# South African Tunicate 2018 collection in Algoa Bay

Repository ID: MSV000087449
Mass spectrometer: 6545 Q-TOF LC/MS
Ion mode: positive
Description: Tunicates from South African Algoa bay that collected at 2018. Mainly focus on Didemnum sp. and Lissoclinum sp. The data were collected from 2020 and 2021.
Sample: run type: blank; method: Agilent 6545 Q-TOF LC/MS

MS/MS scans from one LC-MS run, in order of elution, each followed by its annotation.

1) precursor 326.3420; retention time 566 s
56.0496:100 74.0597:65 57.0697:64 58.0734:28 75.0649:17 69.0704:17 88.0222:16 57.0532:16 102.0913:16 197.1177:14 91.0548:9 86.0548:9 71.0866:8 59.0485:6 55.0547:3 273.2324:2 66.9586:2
The ion is C21H44NO+.
Peaks: 102.0913 C5H12NO+ | 74.0597 C3H8NO+ | 69.0704 C5H9+ | 59.0485 C3H7O+ | 57.0697 C4H9+ | 56.0496 C3H6N+

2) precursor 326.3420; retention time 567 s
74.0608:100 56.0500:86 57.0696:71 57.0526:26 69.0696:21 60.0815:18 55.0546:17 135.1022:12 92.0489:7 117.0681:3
The ion is C21H44NO+.
Peaks: 74.0608 C3H8NO+ | 69.0696 C5H9+ | 60.0815 C3H10N+ | 57.0696 C4H9+ | 56.0500 C3H6N+ | 55.0546 C4H7+

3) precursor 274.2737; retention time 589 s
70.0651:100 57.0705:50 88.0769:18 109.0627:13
C16H36NO2+; most likely C16H35NO2 as [M+H]+. No structure assigned.
Peaks: 70.0651 C4H8N+ | 57.0705 C4H9+
Possible structures (probability): 32% Lauryldiethanolamine, CCCCCCCCCCCCN(CCO)CCO as [M+H]+ | 10% Ethyl myristate, CCCCCCCCCCCCCC(=O)OCC as [M+NH4]+ | 3% Methyl pentadecanoate, CCCCCCCCCCCCCCC(=O)OC as [M+NH4]+ | 55% something else

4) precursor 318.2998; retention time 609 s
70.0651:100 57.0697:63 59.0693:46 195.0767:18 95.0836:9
The ion is C18H40NO3+.
Peaks: 57.0697 C4H9+

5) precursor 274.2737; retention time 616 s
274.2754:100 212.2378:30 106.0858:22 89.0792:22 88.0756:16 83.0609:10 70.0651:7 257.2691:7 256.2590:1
C16H36NO2+; most likely C16H35NO2 as [M+H]+. No structure assigned.
Peaks: 274.2754 C16H36NO2+ precursor | 212.2378 C14H30N+ loss of C2H6O2 | 106.0858 C4H12NO2+ | 88.0756 C4H10NO+ | 70.0651 C4H8N+
Possible structures (probability): 45% Lauryldiethanolamine, CCCCCCCCCCCCN(CCO)CCO as [M+H]+ | 15% Palmitic acid, CCCCCCCCCCCCCCCC(=O)O as [M+NH4]+ | 40% something else

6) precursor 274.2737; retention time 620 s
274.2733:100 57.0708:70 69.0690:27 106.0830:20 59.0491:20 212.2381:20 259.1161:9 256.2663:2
The ion is C16H36NO2+.
Peaks: 274.2733 C16H36NO2+ precursor | 212.2381 C14H30N+ loss of C2H6O2 | 69.0690 C5H9+ | 59.0491 C3H7O+ | 57.0708 C4H9+

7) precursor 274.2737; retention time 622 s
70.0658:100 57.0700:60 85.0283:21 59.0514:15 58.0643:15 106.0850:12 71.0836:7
The ion is C16H36NO2+.
Peaks: 57.0700 C4H9+

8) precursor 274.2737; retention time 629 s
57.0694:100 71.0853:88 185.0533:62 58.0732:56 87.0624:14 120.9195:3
The ion is C16H36NO2+.
Peaks: 71.0853 C5H11+ | 57.0694 C4H9+

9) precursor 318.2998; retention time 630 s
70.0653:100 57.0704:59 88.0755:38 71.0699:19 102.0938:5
The ion is C18H40NO3+.
Peaks: 88.0755 C4H10NO+ | 70.0653 C4H8N+ | 57.0704 C4H9+
Possible structures (probability): 6% 10(S)-Hydroxyoctadecanoic acid, CCCCCCCCC(O)CCCCCCCCC(=O)O as [M+NH4]+ | 5% 2-[bis(2-hydroxyethyl)amino]tetradecan-1-ol, CCCCCCCCCCCCC(CO)N(CCO)CCO as [M+H]+ | 89% something else

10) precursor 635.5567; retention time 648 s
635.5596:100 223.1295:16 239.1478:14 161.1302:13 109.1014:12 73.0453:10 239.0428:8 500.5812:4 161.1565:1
Not annotated.

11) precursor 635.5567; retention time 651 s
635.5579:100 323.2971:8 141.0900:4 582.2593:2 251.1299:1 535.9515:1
No confident match or formula.

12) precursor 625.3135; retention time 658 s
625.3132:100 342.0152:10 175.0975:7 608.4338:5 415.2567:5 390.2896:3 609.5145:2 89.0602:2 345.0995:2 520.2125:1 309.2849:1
Unknown.

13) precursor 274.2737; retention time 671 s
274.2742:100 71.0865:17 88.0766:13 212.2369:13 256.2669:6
C16H36NO2+; most likely C16H35NO2 as [M+H]+. No structure assigned.
Peaks: 274.2742 C16H36NO2+ precursor | 212.2369 C14H30N+ loss of C2H6O2 | 88.0766 C4H10NO+ | 71.0865 C5H11+
Possible structures (probability): 32% Lauryldiethanolamine, CCCCCCCCCCCCN(CCO)CCO as [M+H]+ | 8% Palmitic acid, CCCCCCCCCCCCCCCC(=O)O as [M+NH4]+ | 60% something else

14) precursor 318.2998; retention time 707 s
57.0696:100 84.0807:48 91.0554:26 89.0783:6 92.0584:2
The ion is C18H40NO3+.
Peaks: 84.0807 C5H10N+ | 57.0696 C4H9+
Possible structures for C18H36O3 [M+NH4]+ (probability): 9% 14-hydroxyoctadecanoic acid, CCCCC(O)CCCCCCCCCCCCC(=O)O | 6% 2-hydroxyoctadecanoate, CCCCCCCCCCCCCCCCC(O)C(=O)O | 85% something else

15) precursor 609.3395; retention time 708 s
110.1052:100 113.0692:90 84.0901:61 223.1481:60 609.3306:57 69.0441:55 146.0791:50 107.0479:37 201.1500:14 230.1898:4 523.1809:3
No confident match or formula.

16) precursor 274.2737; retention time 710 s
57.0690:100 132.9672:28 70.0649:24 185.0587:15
The ion is C16H36NO2+.
Peaks: 70.0649 C4H8N+ | 57.0690 C4H9+
Possible structures for C16H32O2 [M+NH4]+ (probability): 25% Octyl octanoate, CCCCCCCCOC(=O)CCCCCCC | 4% octyl 6-methylheptanoate, CCCCCCCCOC(=O)CCCCC(C)C | 71% something else

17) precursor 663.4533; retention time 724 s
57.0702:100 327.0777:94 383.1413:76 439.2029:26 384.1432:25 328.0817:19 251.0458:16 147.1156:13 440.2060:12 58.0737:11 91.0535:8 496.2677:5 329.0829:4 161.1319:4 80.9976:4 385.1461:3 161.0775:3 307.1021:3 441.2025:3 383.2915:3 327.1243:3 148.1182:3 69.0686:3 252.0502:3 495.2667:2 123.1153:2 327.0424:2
C42H64O4P+; most likely C42H63O4P as [M+H]+. No structure assigned.
Peaks: 439.2029 C26H32O4P+ | 383.1413 C22H24O4P+ | 327.0777 C18H16O4P+ | 251.0458 C12H12O4P+ | 161.1319 C12H17+ | 91.0535 C7H7+ | 57.0702 C4H9+
Possible structures for C42H63O4P [M+H]+ (probability): 47% Tris(2,4-di-tert-butylphenyl)phosphate, CC(C)(C)c1ccc(OP(=O)(Oc2ccc(C(C)(C)C)cc2C(C)(C)C)Oc2ccc(C(C)(C)C)cc2C(C)(C)C)c(C(C)(C)C)c1 | 5% tris[2-(2,4,4-trimethylpentan-2-yl)phenyl] phosphate, CC(C)(C)CC(C)(C)c1ccccc1OP(=O)(Oc1ccccc1C(C)(C)CC(C)(C)C)Oc1ccccc1C(C)(C)CC(C)(C)C | 48% something else

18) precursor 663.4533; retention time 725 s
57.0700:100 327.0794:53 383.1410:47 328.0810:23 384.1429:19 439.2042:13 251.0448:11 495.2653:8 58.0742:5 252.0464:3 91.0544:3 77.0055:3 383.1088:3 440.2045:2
C42H64O4P+; most likely C42H63O4P as [M+H]+. No structure assigned. Class: Organic phosphoric acids and derivatives.
Peaks: 495.2653 C30H40O4P+ | 439.2042 C26H32O4P+ | 383.1410 C22H24O4P+ | 57.0700 C4H9+
Possible structures for C42H63O4P [M+H]+ (probability): 46% Tris(2,4-di-tert-butylphenyl)phosphate, CC(C)(C)c1ccc(OP(=O)(Oc2ccc(C(C)(C)C)cc2C(C)(C)C)Oc2ccc(C(C)(C)C)cc2C(C)(C)C)c(C(C)(C)C)c1 | 5% tris[2-(2,4,4-trimethylpentan-2-yl)phenyl] phosphate, CC(C)(C)CC(C)(C)c1ccccc1OP(=O)(Oc1ccccc1C(C)(C)CC(C)(C)C)Oc1ccccc1C(C)(C)CC(C)(C)C | 49% something else
